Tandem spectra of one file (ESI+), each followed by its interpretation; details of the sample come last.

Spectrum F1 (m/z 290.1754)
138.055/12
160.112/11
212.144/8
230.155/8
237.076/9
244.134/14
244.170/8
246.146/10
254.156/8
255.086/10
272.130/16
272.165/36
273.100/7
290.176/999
Composition C17H24NO3+; not identified further. (p = 0.91). RT 0.7 min.
Annotated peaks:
- m/z 290.176 precursor
- m/z 272.165 C17H22NO2+ (loss of H2O)
- m/z 244.170 C16H22NO+ (loss of CH2O2)
- m/z 244.134 C15H18NO2+ (loss of C2H6O)
- m/z 230.155 C15H20NO+ (loss of C2H4O2)
- m/z 212.144 C15H18N+ (loss of C2H6O3)
- m/z 160.112 C11H14N+
- m/z 138.055 C7H8NO2+

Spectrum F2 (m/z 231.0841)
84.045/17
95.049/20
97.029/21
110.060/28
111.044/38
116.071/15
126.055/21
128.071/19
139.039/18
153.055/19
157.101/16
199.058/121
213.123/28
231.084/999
Ion C8H16NaO6+, likely [M+Na]+ of C8H16O6; structure open. (p = 0.94). RT 0.9 min.
Annotated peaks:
- m/z 231.084 precursor
- m/z 199.058 C7H12NaO5+ (loss of CH4O)
- m/z 153.055 C8H9O3+ (loss of H7NaO3)
- m/z 139.039 C7H7O3+ (loss of CH9NaO3)
- m/z 111.044 C6H7O2+
- m/z 97.029 C5H5O2+
- m/z 95.049 C6H7O+

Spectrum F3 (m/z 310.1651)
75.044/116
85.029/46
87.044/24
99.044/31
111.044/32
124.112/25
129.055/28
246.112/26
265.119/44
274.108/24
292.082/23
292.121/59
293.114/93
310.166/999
Composition C16H24NO5+; not identified further. Another ion of the same compound would help confirm this. (p = 0.93). RT 1.2 min.
Annotated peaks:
- m/z 310.166 precursor
- m/z 246.112 C14H16NO3+ (loss of C2H8O2)
- m/z 129.055 C6H9O3+
- m/z 124.112 C8H14N+
- m/z 111.044 C6H7O2+
- m/z 99.044 C5H7O2+
- m/z 87.044 C4H7O2+
- m/z 85.029 C4H5O2+
- m/z 75.044 C3H7O2+

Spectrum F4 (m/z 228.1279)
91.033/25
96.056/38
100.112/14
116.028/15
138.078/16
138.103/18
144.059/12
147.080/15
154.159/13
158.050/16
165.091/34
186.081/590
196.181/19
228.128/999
C9H17N5S, seen as [M+H]+. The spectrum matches Ametryn, CCNc1nc(NC(C)C)nc(SC)n1 (MSI level 2). Class: Organoheterocyclic compounds > Triazines. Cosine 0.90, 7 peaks. RT 6.3 min.
Annotated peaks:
- m/z 228.128 precursor
- m/z 186.081 C6H12N5S+ (loss of C3H6)
- m/z 144.059 C5H10N3S+ (loss of C4H8N2)
- m/z 138.103 C7H12N3+ (loss of C2H6N2S)
- m/z 138.078 C5H8N5+ (loss of C4H10S)
- m/z 116.028 C3H6N3S+
- m/z 96.056 C4H6N3+
- m/z 91.033 C2H7N2S+

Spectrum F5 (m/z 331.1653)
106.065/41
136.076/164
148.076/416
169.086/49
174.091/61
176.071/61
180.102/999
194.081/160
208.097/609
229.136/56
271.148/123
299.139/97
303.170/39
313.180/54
Composition C18H23N2O4+; not identified further. (p = 1.00). RT 7.0 min.
Annotated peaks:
- m/z 299.139 C17H19N2O3+ (loss of CH4O)
- m/z 208.097 C11H14NO3+
- m/z 194.081 C10H12NO3+
- m/z 180.102 C10H14NO2+
- m/z 176.071 C10H10NO2+
- m/z 174.091 C11H12NO+
- m/z 169.086 C9H13O3+
- m/z 148.076 C9H10NO+
- m/z 136.076 C8H10NO+
- m/z 106.065 C7H8N+

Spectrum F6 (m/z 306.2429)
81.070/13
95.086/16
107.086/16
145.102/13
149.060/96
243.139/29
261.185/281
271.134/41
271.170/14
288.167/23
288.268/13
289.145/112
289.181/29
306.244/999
Composition C19H32NO2+; not identified further. (p = 0.99). RT 8.2 min.
Annotated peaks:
- m/z 306.244 precursor
- m/z 261.185 C17H25O2+ (loss of C2H7N)
- m/z 149.060 C9H9O2+
- m/z 145.102 C11H13+
- m/z 107.086 C8H11+
- m/z 95.086 C7H11+
- m/z 81.070 C6H9+

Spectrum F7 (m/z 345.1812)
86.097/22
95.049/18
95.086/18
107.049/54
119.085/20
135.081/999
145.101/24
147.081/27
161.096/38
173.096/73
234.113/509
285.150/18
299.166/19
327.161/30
Composition C19H25N2O4+; not identified further. (p = 0.97). RT 8.2 min.
Annotated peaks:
- m/z 234.113 C13H16NO3+
- m/z 173.096 C12H13O+
- m/z 135.081 C9H11O+
- m/z 107.049 C7H7O+

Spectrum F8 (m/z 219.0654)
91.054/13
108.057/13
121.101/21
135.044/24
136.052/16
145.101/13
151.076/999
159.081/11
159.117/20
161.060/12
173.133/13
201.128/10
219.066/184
Best ion formula, uncertain: C12H11O4+. (p = 0.77). RT 9.0 min.

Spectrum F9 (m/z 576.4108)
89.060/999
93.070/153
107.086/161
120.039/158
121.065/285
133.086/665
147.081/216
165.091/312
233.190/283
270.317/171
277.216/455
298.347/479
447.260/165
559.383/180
Composition C30H58NO9+; not identified further. (p = 1.00). RT 10.5 min.
Annotated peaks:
- m/z 559.383 C30H55O9+ (loss of NH3)
- m/z 447.260 C22H39O9+
- m/z 298.347 C20H44N+
- m/z 277.216 C18H29O2+
- m/z 270.317 C18H40N+
- m/z 233.190 C16H25O+
- m/z 165.091 C10H13O2+
- m/z 147.081 C10H11O+
- m/z 133.086 C6H13O3+
- m/z 121.065 C8H9O+
- m/z 107.086 C8H11+
- m/z 93.070 C7H9+
- m/z 89.060 C4H9O2+

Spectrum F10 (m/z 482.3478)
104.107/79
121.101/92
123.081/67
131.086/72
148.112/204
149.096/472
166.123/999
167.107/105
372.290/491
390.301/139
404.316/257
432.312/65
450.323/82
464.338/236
Composition C27H48NO6+; not identified further. (p = 0.97). RT 10.6 min.
Annotated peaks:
- m/z 464.338 C27H46NO5+ (loss of H2O)
- m/z 450.323 C26H44NO5+ (loss of CH4O)
- m/z 432.312 C26H42NO4+ (loss of CH6O2)
- m/z 404.316 C25H42NO3+ (loss of C2H6O3)
- m/z 390.301 C24H40NO3+ (loss of C3H8O3)
- m/z 372.290 C24H38NO2+
- m/z 167.107 C10H15O2+
- m/z 166.123 C10H16NO+
- m/z 149.096 C10H13O+
- m/z 148.112 C10H14N+
- m/z 131.086 C10H11+
- m/z 123.081 C8H11O+
- m/z 121.101 C9H13+
- m/z 104.107 C5H14NO+

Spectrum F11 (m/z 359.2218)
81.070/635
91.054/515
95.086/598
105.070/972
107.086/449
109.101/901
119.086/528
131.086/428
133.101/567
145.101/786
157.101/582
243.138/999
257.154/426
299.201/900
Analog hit: FA 20:5;O | [M+H-H2O]+ | delta +58.0055 | +C2H2O2. (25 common, 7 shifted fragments) Ion formula C22H31O4+. The scaffold is a hypothesis. RT 10.6 min.
Annotated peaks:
- m/z 299.201 C20H27O2+ (loss of C2H4O2)
- m/z 257.154 C17H21O2+
- m/z 243.138 C16H19O2+
- m/z 157.101 C12H13+
- m/z 145.101 C11H13+
- m/z 133.101 C10H13+
- m/z 131.086 C10H11+
- m/z 119.086 C9H11+
- m/z 109.101 C8H13+
- m/z 107.086 C8H11+
- m/z 105.070 C8H9+
- m/z 95.086 C7H11+
- m/z 91.054 C7H7+
- m/z 81.070 C6H9+

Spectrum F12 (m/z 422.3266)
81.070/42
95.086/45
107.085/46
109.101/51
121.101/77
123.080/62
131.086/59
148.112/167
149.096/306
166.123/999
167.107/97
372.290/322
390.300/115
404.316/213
Composition C25H44NO4+; not identified further. (p = 0.95). RT 10.6 min.
Annotated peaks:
- m/z 404.316 C25H42NO3+ (loss of H2O)
- m/z 390.300 C24H40NO3+ (loss of CH4O)
- m/z 372.290 C24H38NO2+ (loss of CH6O2)
- m/z 167.107 C10H15O2+
- m/z 166.123 C10H16NO+
- m/z 149.096 C10H13O+
- m/z 148.112 C10H14N+
- m/z 131.086 C10H11+
- m/z 123.080 C8H11O+
- m/z 121.101 C9H13+
- m/z 109.101 C8H13+
- m/z 107.085 C8H11+
- m/z 95.086 C7H11+
- m/z 81.070 C6H9+

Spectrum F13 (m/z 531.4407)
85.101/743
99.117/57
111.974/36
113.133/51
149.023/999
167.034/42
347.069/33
Composition C34H59O4+; not identified further. Class: Benzene and substituted derivatives. (p = 0.94). RT 11.8 min.
Annotated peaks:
- m/z 167.034 C8H7O4+
- m/z 149.023 C8H5O3+
- m/z 113.133 C8H17+
- m/z 99.117 C7H15+
- m/z 85.101 C6H13+

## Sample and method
Source given for the study: environmental samples
MS platform: Q Exactive
Study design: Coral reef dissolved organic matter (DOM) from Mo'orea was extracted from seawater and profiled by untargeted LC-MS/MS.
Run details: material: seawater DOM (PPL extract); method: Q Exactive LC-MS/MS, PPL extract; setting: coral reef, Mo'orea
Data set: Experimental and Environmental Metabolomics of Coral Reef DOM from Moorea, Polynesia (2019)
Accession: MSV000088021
